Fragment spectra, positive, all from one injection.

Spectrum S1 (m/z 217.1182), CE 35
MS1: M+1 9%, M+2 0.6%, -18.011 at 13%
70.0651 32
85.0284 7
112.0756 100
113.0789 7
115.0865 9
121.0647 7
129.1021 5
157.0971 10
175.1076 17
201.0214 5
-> 2,5-Bis(acetylamino)pentanoic acid, C9H16N2O4, [M+H]+, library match (level 2). SMILES OC(=O)C(CCCNC(C)=O)NC(C)=O. Belongs to Organic acids and derivatives > Carboxylic acids and derivatives. Eluted at 101 s.
Assigned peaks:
175.1076 C7H15N2O3+
157.0971 C7H13N2O2+
129.1021 C6H13N2O+
121.0647 C8H9O+
115.0865 C5H11N2O+
112.0756 C6H10NO+
85.0284 C4H5O2+
70.0651 C4H8N+

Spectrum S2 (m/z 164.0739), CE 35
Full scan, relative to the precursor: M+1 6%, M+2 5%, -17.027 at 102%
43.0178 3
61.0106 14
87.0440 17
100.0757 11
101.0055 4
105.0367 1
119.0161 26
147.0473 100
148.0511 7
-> Ion formula C6H14NO2S+; adduct and structure open. Class: Carboxylic acids and derivatives. Estimated probability 1.00. Eluted at 101 s.
Assigned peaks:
147.0473 C6H11O2S+
119.0161 C4H7O2S+
100.0757 C5H10NO+
87.0440 C4H7O2+
61.0106 C2H5S+

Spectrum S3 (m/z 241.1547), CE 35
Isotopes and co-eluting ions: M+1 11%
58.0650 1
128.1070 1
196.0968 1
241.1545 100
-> Ion formula C12H21N2O3+; adduct and structure open. Estimated probability 0.97. Eluted at 101 s.
Assigned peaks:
241.1545 C12H21N2O3+ precursor
196.0968 C10H14NO3+
128.1070 C7H14NO+
58.0650 C3H8N+

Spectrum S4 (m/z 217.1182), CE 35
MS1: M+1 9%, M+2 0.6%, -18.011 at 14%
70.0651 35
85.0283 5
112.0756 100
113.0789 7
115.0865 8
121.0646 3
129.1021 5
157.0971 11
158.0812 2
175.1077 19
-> Neutral formula C9H16N2O4 ([M+H]+); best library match 2,5-Bis(acetylamino)pentanoic acid, SMILES CC(=O)NCCCC(NC(C)=O)C(=O)O. Eluted at 102 s.
Assigned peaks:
175.1077 C7H15N2O3+
158.0812 C7H12NO3+
157.0971 C7H13N2O2+
129.1021 C6H13N2O+
121.0646 C8H9O+
115.0865 C5H11N2O+
112.0756 C6H10NO+
85.0283 C4H5O2+
70.0651 C4H8N+

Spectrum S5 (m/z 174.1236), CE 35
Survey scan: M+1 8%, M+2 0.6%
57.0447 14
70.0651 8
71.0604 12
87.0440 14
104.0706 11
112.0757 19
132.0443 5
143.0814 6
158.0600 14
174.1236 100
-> Likely formula C7H15N3O2 ([M+H]+, ion C7H16N3O2+). Class: Carboxylic acids and derivatives. Estimated probability 0.97. Eluted at 101 s.
Assigned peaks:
174.1236 C7H16N3O2+ precursor
143.0814 C6H11N2O2+
112.0757 C6H10NO+
104.0706 C4H10NO2+
87.0440 C4H7O2+
71.0604 C3H7N2+
70.0651 C4H8N+
57.0447 C2H5N2+
Possible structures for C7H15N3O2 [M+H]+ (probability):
CN=C(NC)NCCCC(=O)O (in silico): 0.20
none of these: 0.80

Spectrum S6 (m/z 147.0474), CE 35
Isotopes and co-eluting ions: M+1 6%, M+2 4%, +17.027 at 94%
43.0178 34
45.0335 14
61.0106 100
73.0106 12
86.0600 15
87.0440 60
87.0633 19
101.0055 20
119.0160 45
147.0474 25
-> Best ion formula, uncertain: C6H11O2S+. Estimated probability 0.90. Eluted at 102 s.
Assigned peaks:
147.0474 C6H11O2S+ precursor
119.0160 C4H7O2S+
101.0055 C4H5OS+
87.0440 C4H7O2+
73.0106 C3H5S+
61.0106 C2H5S+
45.0335 C2H5O+
43.0178 C2H3O+

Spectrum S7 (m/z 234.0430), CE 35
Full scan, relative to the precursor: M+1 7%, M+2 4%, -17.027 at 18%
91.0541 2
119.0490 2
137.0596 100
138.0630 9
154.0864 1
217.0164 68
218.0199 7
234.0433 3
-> Ion formula C8H12NO5S+; adduct and structure open. Class: Organic sulfuric acids and derivatives. Estimated probability 1.00. Eluted at 101 s.
Assigned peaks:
234.0433 C8H12NO5S+ precursor
217.0164 C8H9O5S+
137.0596 C8H9O2+

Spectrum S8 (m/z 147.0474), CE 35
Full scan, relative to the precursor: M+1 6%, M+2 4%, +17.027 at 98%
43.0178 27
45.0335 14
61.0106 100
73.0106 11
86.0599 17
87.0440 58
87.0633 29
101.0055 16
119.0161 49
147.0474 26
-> Best ion formula, uncertain: C6H11O2S+. Estimated probability 0.90. Eluted at 101 s.
Assigned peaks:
147.0474 C6H11O2S+ precursor
119.0161 C4H7O2S+
101.0055 C4H5OS+
87.0440 C4H7O2+
73.0106 C3H5S+
61.0106 C2H5S+
45.0335 C2H5O+
43.0178 C2H3O+

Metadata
Acquired on: Thermo Orbitrap Exploris 480
Study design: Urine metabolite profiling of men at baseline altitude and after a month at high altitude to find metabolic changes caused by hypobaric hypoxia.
Run type: pooled QC
Sample: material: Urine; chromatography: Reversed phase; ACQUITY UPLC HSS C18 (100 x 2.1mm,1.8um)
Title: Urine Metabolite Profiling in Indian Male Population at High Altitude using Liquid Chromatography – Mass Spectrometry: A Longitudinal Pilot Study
